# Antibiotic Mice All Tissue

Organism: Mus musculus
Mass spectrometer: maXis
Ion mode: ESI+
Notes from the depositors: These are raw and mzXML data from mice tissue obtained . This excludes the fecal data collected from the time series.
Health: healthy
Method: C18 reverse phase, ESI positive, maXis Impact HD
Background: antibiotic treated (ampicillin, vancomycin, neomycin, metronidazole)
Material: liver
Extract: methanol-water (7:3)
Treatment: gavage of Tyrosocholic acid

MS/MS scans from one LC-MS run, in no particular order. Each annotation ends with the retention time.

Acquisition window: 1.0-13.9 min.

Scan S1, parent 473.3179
173.0419(4);187.0028(4)
207.0847(5);249.0668(86) C13H14O3P+
250.0672(9);305.1291(100) C17H22O3P+ loss of C12H24
306.1313(17);309.1107(5)
361.1890(72) C21H30O3P+ loss of C8H16;362.1940(20)
417.2600(5);473.3195(4) precursor
Annotation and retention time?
Ion C29H46O3P+, likely [M+H]+ of C29H45O3P; structure open. RT = 9.5 min.
Candidates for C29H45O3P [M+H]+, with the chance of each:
- CC(C)(C)c1ccc(OP(C)(=O)Oc2ccc(C(C)(C)C)cc2C(C)(C)C)c(C(C)(C)C)c1, p=0.25
- bis(2,4-ditert-butylphenyl) methyl phosphite, COP(Oc1ccc(C(C)(C)C)cc1C(C)(C)C)Oc1ccc(C(C)(C)C)cc1C(C)(C)C, p=0.14
- Cc1cc(C(C)(C)C)c(OP(O)Oc2ccc(C(C)(C)C)cc2C(C)(C)C)c(C(C)(C)C)c1, p=0.11
- other, p=0.50

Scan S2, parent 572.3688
86.0938(14);104.1070(11) C5H14NO+
119.0809(4);125.0015(6)
173.0161(10);184.0731(100) C5H15NO4P+
185.0768(19);191.1408(6)
203.0058(5);242.1028(5)
301.1567(5);356.1383(4)
389.3112(5);390.3104(8) C21H45NO3P+ loss of C9H10O4
485.2768(5)
What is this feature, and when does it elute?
Fragments are those of a lysophosphatidylcholine. Mass fits LPC 22:4, C30H54NO7P, as [M+H]+. RT = 6.9 min

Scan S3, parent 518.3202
86.0974(7);104.1073(86) C5H14NO+
105.1114(4);124.9987(5)
146.9821(25) C2H5NaO4P+;184.0729(100)
185.0778(3);198.9709(6)
216.9786(6);240.0975(5)
308.9414(6);313.2726(34) C19H37O3+
314.2776(7);459.2488(81) C21H41NaO7P+ loss of C3H9N
460.2547(18);461.2566(4)
478.3296(4) C24H49NO6P+ loss of HNaO;479.3317(4)
518.3214(6) precursor
Identity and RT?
Composition C24H50NNaO7P+; not identified further. Class: Glycerophospholipids. RT = 6.7 min

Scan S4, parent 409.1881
106.0518(6);118.0617(12)
130.0634(4);142.0612(4) C5H8N3O2+
144.0831(8);146.0619(66)
147.0704(10);159.0904(5) C10H11N2+
170.0449(6) C7H8NO4+;187.1092(4)
188.0694(100) C11H10NO2+;189.0725(20)
205.0968(8) C11H13N2O2+;260.9787(4)
333.2089(4);355.2039(5)
Which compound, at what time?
Composition C22H25N4O4+; not identified further. RT = 2.3 min.
Candidates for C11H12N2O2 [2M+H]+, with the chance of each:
- Tryptophan, NC(Cc1c[nH]c2ccccc12)C(=O)O, p=0.30
- other, p=0.70

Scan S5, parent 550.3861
86.0961(6) C5H12N+;104.1066(28) C5H14NO+
184.0744(100) C12H10NO+;185.0783(11)
Annotation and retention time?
Lipid LPC 20:1 (C28H56NO7P, [M+H]+); chains and positions are not fixed. RT = 7.5 min

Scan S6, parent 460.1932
152.0568(6) C5H6N5O+;153.0667(11)
163.0627(4);166.0741(5)
177.0751(7) C7H13O5+;179.0812(3)
180.0868(68);181.0902(8)
194.1024(49);195.1056(5)
313.1414(100);314.1419(14)
331.1527(4)
Annotation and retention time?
Best structure, with high confidence: 5-methyltetrahydrofolic acid, CN1c2c(nc(N)[nH]c2=O)NCC1CNc1ccc(C(=O)NC(CCC(=O)O)C(=O)O)cc1 (C20H25N7O6, [M+H]+). RT = 2.6 min.
Candidates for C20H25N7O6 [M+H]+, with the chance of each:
- 5-methyltetrahydrofolic acid, CN1c2c(nc(N)[nH]c2=O)NCC1CNc1ccc(C(=O)NC(CCC(=O)O)C(=O)O)cc1, p=0.95
- other, p=0.05

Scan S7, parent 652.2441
85.0295(11);120.0818(16)
132.0807(5) C9H10N+;139.0400(5)
143.0555(6);166.0854(22) C9H12NO2+
178.0856(10) C10H12NO2+;185.1136(5)
204.1186(5);211.0194(5)
244.0909(6);264.1206(12) C14H18NO4+
265.1229(12) C18H17O2+;282.1344(5)
292.0846(5) C7H18NO11+;292.1200(27)
310.0911(10) C14H16NO7+;310.1285(100) C15H20NO6+
311.1335(18);413.9940(5)
472.1848(9);622.0374(5)
Which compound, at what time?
Ion C27H42NO17+, likely [M+H]+ of C27H41NO17; structure open. RT = 1.4 min

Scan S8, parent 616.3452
104.1033(4);106.0669(7)
109.1026(4);122.0563(9)
140.0694(23) C7H10NO2+;152.0704(12) C8H10NO2+
155.0075(3);170.0792(5)
184.0758(4) C12H10NO+;188.0903(51) C8H14NO4+
190.1024(4);206.1014(6) C8H16NO5+
220.0368(16) C7H11NO5P+;239.2386(4)
276.0630(7);294.0719(9) C10H17NO7P+
313.2728(100) C19H37O3+;314.2739(15)
479.1988(3);497.1958(4)
514.2922(7) C26H45NO7P+ loss of CH10O5;532.3044(8) C26H47NO8P+ loss of CH8O4
Identity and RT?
Ion C27H55NO12P+, likely [M+H]+ of C27H54NO12P; structure open. RT = 6.4 min.
Candidates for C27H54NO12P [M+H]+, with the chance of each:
- CCCCCCCCCCCCCCCC(=O)OCC(O)COP(=O)(O)OCCNCC1(O)OCC(O)C(O)C1O, p=0.23
- CCCCCCCCCCCCCCCC(=O)OC(CO)COP(=O)(O)OCCNCC1(O)OCC(O)C(O)C1O, p=0.09
- other, p=0.68

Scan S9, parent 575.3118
98.9845(8);104.1053(24)
127.0402(4);155.0131(9)
173.0175(5);184.0733(18) C9H12O4+•
239.2338(6);240.1059(4)
240.2413(4);241.2438(4)
257.1893(6) C18H25O+;261.0580(4)
313.2717(100) C19H37O3+;314.2821(21)
317.0581(10);335.0769(12)
387.2871(11);521.1920(4)
521.3475(5);537.2799(5)
544.3389(5);545.3640(9)
Which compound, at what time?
Composition C30H49NaO7P+; not identified further. This ion alone may not settle the call. RT = 6.5 min

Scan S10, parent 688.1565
136.0609(23);159.0590(10) C6H11N2OS+
184.0958(4);243.1174(4)
261.1260(100);262.1306(11)
263.1272(6);348.0705(18)
Identity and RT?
Best structure, with high confidence: 3'-Dephosphocoenzyme A, CC(C)(COP(=O)(O)OP(=O)(O)OCC1OC(n2cnc3c(N)ncnc32)C(O)C1O)C(O)C(=O)NCCC(=O)NCCS (C21H35N7O13P2S, [M+H]+). RT = 2.5 min.
Candidates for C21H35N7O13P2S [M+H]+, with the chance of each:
- 3'-Dephosphocoenzyme A, CC(C)(COP(=O)(O)OP(=O)(O)OCC1OC(n2cnc3c(N)ncnc32)C(O)C1O)C(O)C(=O)NCCC(=O)NCCS, p=0.97
- other, p=0.03

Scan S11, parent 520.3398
104.1069(34) C5H14NO+;125.0003(13) C2H6O4P+
182.1067(6);184.0174(5)
184.0737(100) C5H15NO4P+;185.0841(6)
258.1179(8);259.0464(6)
396.8971(5)
Annotation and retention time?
LPC 18:2, C26H50NO7P, [M+H]+; lysophosphatidylcholine by its class-specific fragments. RT = 7.6 min

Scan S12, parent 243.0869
91.0515(7);103.0538(53) C8H7+ loss of C4H4N4O2
104.0562(10);116.0471(14)
117.0548(7);118.0654(33) C8H8N+ loss of C4H3N3O2
128.0516(9);130.0640(36) C9H8N+ loss of C3H3N3O2
131.0679(13);145.0755(44) C9H9N2+ loss of C3H2N2O2
157.0624(19) C9H7N3+•;170.0674(52)
171.0479(9);171.0701(11)
172.0865(84) C10H10N3+ loss of C2HNO2;173.0882(16)
198.0653(100) C11H8N3O+ loss of CH3NO;199.0675(17)
200.0786(9);216.0755(38) C11H10N3O2+ loss of HCN
217.0759(8);243.0860(12) precursor
Which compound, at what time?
Level 3: C12H10N4O2 | [M+H]+ | lumichrome or isomer | Cc1cc2nc3nc(O)nc(O)c3nc2cc1C. RT = 3.8 min

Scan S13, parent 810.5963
91.0510(5);104.1097(6)
155.0968(6);159.0877(11)
183.1152(5) C14H15+;184.0009(6) C3H7NO6P+
184.0719(100) C5H15NO4P+;185.0743(10)
187.1272(8);245.1288(8) C12H22O3P+
250.1286(7);258.0907(5) C18H12NO+
398.1675(6);448.7088(6)
518.3188(12) C26H49NO7P+;521.1826(6)
What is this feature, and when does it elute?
[M+H]+ of PC 38:4, C46H84NO8P (rule-based lipid annotation). RT = 6.8 min

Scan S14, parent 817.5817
159.1172(4);337.2505(13) C24H33O+
355.2614(89) C24H35O2+;356.2651(24)
373.2716(100) C24H37O3+;374.2745(29)
375.2770(4);391.2824(44) C24H39O4+
392.2859(12)
Identity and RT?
Composition C48H81O10+; not identified further. Class: Steroids and steroid derivatives. RT = 5.2 min

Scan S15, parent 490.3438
145.0980(9);193.1270(5)
249.0697(7);305.0081(6)
305.1284(51) C17H22O3P+ loss of C12H27N;306.1308(16)
361.1910(100) C21H30O3P+ loss of C8H19N;362.1958(29)
363.2038(17);417.2604(29)
418.2457(6);473.3192(6)
What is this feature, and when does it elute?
Composition C29H49NO3P+; not identified further. This ion alone may not settle the call. RT = 9.5 min

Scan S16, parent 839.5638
120.0781(30);129.0988(15)
136.0712(9);157.0972(10)
159.0892(11);169.1394(11)
183.1098(10);183.1495(9)
186.1320(12);195.0813(8)
200.1418(9);217.1315(16)
218.1378(8);219.1108(8)
229.1189(10) C13H18NaO2+;239.1188(8)
243.1305(9);258.1168(8)
279.1691(11) C18H24NaO+;421.1775(8)
431.2740(100);432.2793(24)
What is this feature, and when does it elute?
Composition C48H80NaO10+; not identified further. This ion alone may not settle the call. RT = 5.2 min

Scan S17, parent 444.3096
91.0445(6);95.0814(4)
119.0473(9);120.0538(4)
123.0429(6) C7H7O2+;136.0750(100) C8H10NO+
137.0782(11);147.0417(14)
148.0475(3);149.1021(3)
165.0535(47) C9H9O3+;166.0584(6)
182.0792(24);183.0772(4)
245.2198(4);257.1860(4)
345.1941(3)
Annotation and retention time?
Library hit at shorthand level: FA 18:2 amide of tyrosine | C27H41NO4 | [M+H]+. RT = 7.5 min

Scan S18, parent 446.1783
84.0804(8) C5H10N+;120.0438(10) C7H6NO+
121.0452(8);126.0573(6)
134.0605(6) C8H8NO+;136.0569(10)
141.0513(7);152.0554(6)
158.0846(7);165.1064(6)
166.0717(10) C6H8N5O+;173.0885(6)
180.0828(10);193.1001(6)
194.0847(6);227.1022(6)
242.0883(6) C8H12N5O4+;244.1164(6) C11H18NO5+
299.1239(100);300.1394(9) C10H18N7O4+ loss of C9H6O2
317.1406(8);318.1418(8)
Identity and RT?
Ion C19H24N7O6+, likely [M+H]+ of C19H23N7O6; structure open. RT = 2.4 min.
Candidates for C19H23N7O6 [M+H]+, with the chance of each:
- Tetrahydrofolic acid, Nc1nc2c(c(=O)[nH]1)NC(CNc1ccc(C(=O)NC(CCC(=O)O)C(=O)O)cc1)CN2, p=0.47
- other, p=0.53

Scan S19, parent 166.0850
77.0377(4);79.0531(4) C6H7+ (piece *c1ccccc1)
91.0520(12);92.0519(4)
93.0720(4);102.0441(6)
103.0538(100) C8H7+ loss of CH5NO2;104.0568(13)
120.0795(32) C8H10N+ phenylalanine immonium
What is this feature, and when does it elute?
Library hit: Phenylalanine; C9H11NO2; [M+H]+; NC(Cc1ccccc1)C(=O)O. RT = 1.0 min

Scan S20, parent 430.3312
83.0890(3);91.0592(3)
103.0518(5);120.0804(100) C8H10N+
121.0810(12);149.0570(7)
165.0937(3);166.0852(28) C9H12NO2+
167.0939(4);230.9102(3)
263.0648(3)
Identity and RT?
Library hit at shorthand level: FA 18:1 amide of phenylalanine | C27H43NO3 | [M+H]+. RT = 8.7 min

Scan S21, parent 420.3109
91.0546(17) C7H7+;119.0508(15)
120.0899(3);123.0415(25)
129.0485(4);136.0752(100) C8H10NO+
137.0784(15);147.0424(27)
165.0160(3);165.0524(34)
166.0558(4);182.0772(12)
199.0373(3);319.1972(4)
Identity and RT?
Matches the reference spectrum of Tyr-C16:0. Formula C25H41NO4, ion [M+H]+, structure CCCCCCCCCCCCCCCC(=O)NC(Cc1ccc(O)cc1)C(=O)O. The spectrum does not place double bonds or branches. RT = 7.8 min

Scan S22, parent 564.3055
86.0932(5);104.1073(74) C5H14NO+
105.1053(5);119.0848(5) C9H11+
146.9823(28);171.0360(4)
176.9932(5);184.0745(100) C12H10NO+
185.0800(10);198.9678(4)
201.1581(6);334.9614(5)
341.1779(16);342.1715(4)
359.2601(5);381.2368(8)
382.2444(5) C19H38NNaO3P+ loss of C9H10O4;505.2332(88) C25H39NaO7P+ loss of C3H9N
506.2380(28);507.2650(4)
525.3207(6);564.3003(8) precursor
Identity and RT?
Composition C28H48NNaO7P+; not identified further. RT = 6.2 min
